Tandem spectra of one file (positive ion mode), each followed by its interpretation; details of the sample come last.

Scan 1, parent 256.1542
95.0859 100 C7H11+
241.1472 55
121.1013 47 C9H13+
181.1221 47 C11H17O2+ loss of C2H5NO2
179.1065 42 C11H15O2+ loss of C2H7NO2
137.0960 39 C9H13O+
149.0597 39
99.0444 35 C5H7O2+
141.0909 32 C8H13O2+
93.0703 32 C7H9+
129.0563 31
109.1014 30 C8H13+
101.0612 30
119.0871 29
221.1169 29 C13H17O3+ loss of H2O + NH3
239.1314 29
95.0496 27 C6H7O+
163.1116 26 C11H15O+ loss of C2H7NO3
Result: The ion is C13H22NO4+. Confidence 0.99. It comes off at 178 s.

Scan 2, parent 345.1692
137.0598 100 C8H9O2+
163.0753 47 C10H11O2+
133.0649 21 C9H9O+
131.0492 12 C9H7O+
135.0805 10 C9H11O+
138.0630 9
181.0495 9 C9H9O4+
182.0529 8
99.0445 8 C5H7O2+
151.0755 7 C9H11O2+
127.0755 7 C7H11O2+
293.2101 7
107.0494 6 C7H7O+
275.1998 6
164.0789 5
153.0910 5 C9H13O2+
107.0859 5 C8H11+
109.0652 5 C7H9O+
Result: The ion is C20H25O5+. Confidence 1.00. It comes off at 177 s.

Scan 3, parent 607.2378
181.0494 100 C9H9O4+
265.1432 23 C15H21O4+
182.0528 11
199.0599 7 C9H11O5+
325.0916 6 C15H17O8+
193.0859 5 C11H13O3+
266.1464 4
155.0702 4
111.0443 3
343.1021 3
81.0348 3
145.0878 3
140.0468 3
175.0777 2
185.0804 2
137.0599 2
123.0445 2
Result: The ion is C30H39O13+. Confidence 0.98. It comes off at 180 s.

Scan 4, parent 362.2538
76.0399 100 C2H6NO2+
251.2003 98 C16H27O2+
326.2322 78 C18H32NO4+ loss of 2 H2O
95.0860 69 C7H11+
109.1015 65 C8H13+
81.0704 50 C6H9+
248.1391 45
308.2217 43 C18H30NO3+ loss of 3 H2O
233.1898 41 C16H25O+
215.1794 31 C16H23+
280.2267 28 C17H30NO2+ loss of CH6O4
121.1013 26 C9H13+
107.0858 25 C8H11+
123.1169 24 C9H15+
135.1168 22 C10H15+
93.0703 20 C7H9+
167.0701 20 C9H11O3+
252.2036 19
Result: C18H36NO6+; most likely C18H35NO6 as [M+H]+. No structure assigned. Likely class: Carboxylic acids and derivatives. Confidence 0.98. It comes off at 174 s.
Structure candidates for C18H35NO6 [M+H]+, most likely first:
O=C(O)CNC(=O)CCCCCCCC(O)C(O)CCCCCCO (in silico) 0.16
none of these 0.84

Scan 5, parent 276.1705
232.1806 100 C14H22N3+ loss of CO2
95.0608 38 C5H7N2+
233.1838 20
150.1276 16 C10H16N+
138.1276 13 C9H16N+
276.1703 7 C15H22N3O2+ (precursor)
162.1024 7 C9H12N3+
94.0655 6 C6H8N+
188.1432 6 C13H18N+ loss of C2H4N2O2
96.0639 2
Result: The ion is C15H22N3O2+. Confidence 0.95. It comes off at 179 s.
Structure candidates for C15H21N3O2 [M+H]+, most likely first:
CCCCCc1cccn1C(Cc1cnc[nH]1)C(=O)O (in silico) 0.12
none of these 0.88

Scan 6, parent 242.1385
196.1331 100 C11H18NO2+ loss of CH2O2
242.1384 22 C12H20NO4+ (precursor)
168.1382 22 C10H18NO+ loss of C2H2O3
197.1364 15
182.1538 10
123.1169 8 C9H15+
130.0499 6 C5H8NO3+
207.1378 6
95.0860 6 C7H11+
200.1644 6
125.0961 6
84.0449 5 C4H6NO+
81.0704 5 C6H9+
225.1472 5
111.0807 5 C7H11O+
133.1011 4 C10H13+
123.0806 4
143.1066 4
Result: C12H20NO4+; most likely C12H19NO4 as [M+H]+. No structure assigned. Confidence 0.80. It comes off at 180 s.
Structure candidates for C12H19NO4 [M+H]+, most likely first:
CCC(C)(C)C(=O)C(=O)N1CCCC1C(=O)O 0.07
CCCCCCC(=O)N1C(=O)CCC1C(=O)O (in silico) 0.04
none of these 0.89

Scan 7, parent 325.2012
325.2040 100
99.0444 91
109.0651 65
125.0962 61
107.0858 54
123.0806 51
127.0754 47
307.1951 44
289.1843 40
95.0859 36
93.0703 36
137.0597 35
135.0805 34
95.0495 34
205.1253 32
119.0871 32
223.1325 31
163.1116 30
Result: Not annotated. It comes off at 185 s.

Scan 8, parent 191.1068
191.1065 100 C12H15O2+ (precursor)
145.1011 81 C11H13+ loss of CH2O2
109.0651 78 C7H9O+ loss of C5H6O
133.1012 65 C10H13+ loss of C2H2O2
105.0702 52 C8H9+ loss of C4H6O2
161.0596 44 C10H9O2+ loss of C2H6
119.0857 34 C9H11+ loss of C3H4O2
133.0648 28 C9H9O+ loss of C3H6O
147.1169 27 C11H15+ loss of CO2
131.0856 27 C10H11+ loss of C2H4O2
163.1115 27 C11H15O+ loss of CO
173.1324 22
107.0858 22 C8H11+ loss of C4H4O2
173.0960 19 C12H13O+ loss of H2O
135.0805 18 C9H11O+ loss of C3H4O
149.0960 16 C10H13O+ loss of C2H2O
93.0703 16 C7H9+ loss of C5H6O2
95.0495 15 C6H7O+ loss of C6H8O
Result: The ion is C12H15O2+. Confidence 1.00. It comes off at 185 s.

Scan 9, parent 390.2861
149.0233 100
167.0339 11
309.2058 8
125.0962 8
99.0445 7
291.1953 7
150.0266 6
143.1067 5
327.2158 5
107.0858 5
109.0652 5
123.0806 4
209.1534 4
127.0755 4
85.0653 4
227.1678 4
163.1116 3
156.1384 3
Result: Unknown. It comes off at 181 s.

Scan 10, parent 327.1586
137.0597 100 C8H9O2+
163.0752 74 C10H11O2+
133.0648 39 C9H9O+
151.0753 16 C9H11O2+
131.0492 16 C9H7O+
295.1325 14 C19H19O3+ loss of CH4O
327.1580 12 C20H23O4+ (precursor)
135.0804 10 C9H11O+
138.0630 10
164.0787 9
145.0647 7 C10H9O+
121.0649 7 C8H9O+
103.0546 6 C8H7+
125.0962 6
263.1062 6 C18H15O2+ loss of C2H8O2
105.0702 5 C8H9+
107.0858 5 C8H11+
99.0444 5 C5H7O2+
Result: The ion is C20H23O4+. Confidence 1.00. It comes off at 176 s.
Structure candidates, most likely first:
Secoisolariciresinol, COc1cc(CC(CO)C(CO)Cc2ccc(O)c(OC)c2)ccc1O as [M+H-2H2O]+ 0.30
COc1ccc2c(c1)CC(C1COc3ccc(OC)cc3C1)CO2 as [M+H]+ 0.03
none of these 0.67

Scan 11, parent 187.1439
187.1440 100 C9H19N2O2+ (precursor)
100.1125 48 C6H14N+ loss of C3H5NO2
169.1335 24 C9H17N2O+ loss of H2O
164.9844 14
155.1178 13 C8H15N2O+ loss of CH4O
143.1179 12 C7H15N2O+ loss of C2H4O
95.0860 11 C7H11+ loss of C2H8N2O2
86.0970 7 C5H12N+
97.1016 5 C7H13+ loss of C2H6N2O2
140.1069 5 C8H14NO+ loss of CH5NO
123.0807 5
125.0962 5
88.0222 5
99.0809 5 C6H11O+ loss of C3H8N2O
109.1017 5 C8H13+ loss of CH6N2O2
81.0705 4 C6H9+
145.1031 4
83.0862 4 C6H11+
Result: C9H19N2O2+; most likely C9H18N2O2 as [M+H]+. No structure assigned. Confidence 0.84. It comes off at 174 s.
Structure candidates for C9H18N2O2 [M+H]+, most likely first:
CC(=O)C(=O)NCCCCCCN (in silico) 0.19
none of these 0.81

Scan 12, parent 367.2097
367.2090 100 C18H32NaO6+ (precursor)
251.1251 61 C12H20NaO4+
309.1668 16 C15H26NaO5+ loss of C3H6O
349.1987 14 C18H30NaO5+ loss of H2O
252.1285 10
293.1355 7 C14H22NaO5+ loss of C4H10O
291.1565 4 C15H24NaO4+ loss of C3H8O2
310.1703 4
99.0445 3 C5H7O2+
350.2017 3
265.1407 3 C13H22NaO4+
109.0650 3 C7H9O+
167.0679 2
123.0420 2
165.0908 2
207.0996 2
233.1151 2
123.0806 2
Result: The ion is C18H32NaO6+. Another ion of the same compound would help confirm this. Confidence 0.93. It comes off at 178 s.

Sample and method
Source: Homo sapiens
Mass spectrometer: Q Exactive
Material: skin swab
Study: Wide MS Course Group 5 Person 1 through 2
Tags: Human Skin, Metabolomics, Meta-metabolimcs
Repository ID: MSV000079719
